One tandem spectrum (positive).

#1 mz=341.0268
Dominant	137.060 / 309.001
Major	327.011 [C14H8NaO8+ loss of CH2] / 341.027 [C15H10NaO8+ precursor]
Minor	81.070 / 95.049 / 95.086 / 310.004
Trace	109.101
-> Likely formula C15H10O8 ([M+Na]+, ion C15H10NaO8+). Estimated probability 0.98. RT = 276 s.
Structure candidates for C15H10O8 [M+Na]+, most likely first: 4-O-Carbomethoxylamellicolic anhydride, COC(=O)c1c(O)c2c3c(c(O)cc(O)c3c1C)C(=O)OC2=O: 0.08; Lateropyrone, COC(=O)c1oc(=O)c2c(O)c3c(=O)cc(C)oc3cc2c1O: 0.06; something else: 0.86

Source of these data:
Organism: Alternaria
Mass spectrometer: Q Exactive
Sample: extract: ethyl acetate; method: C18 reverse phase, positive ESI, Q Exactive; material: fungal culture extract; time: 3 weeks
Study: Chemical and Genetic Fungal Diversity
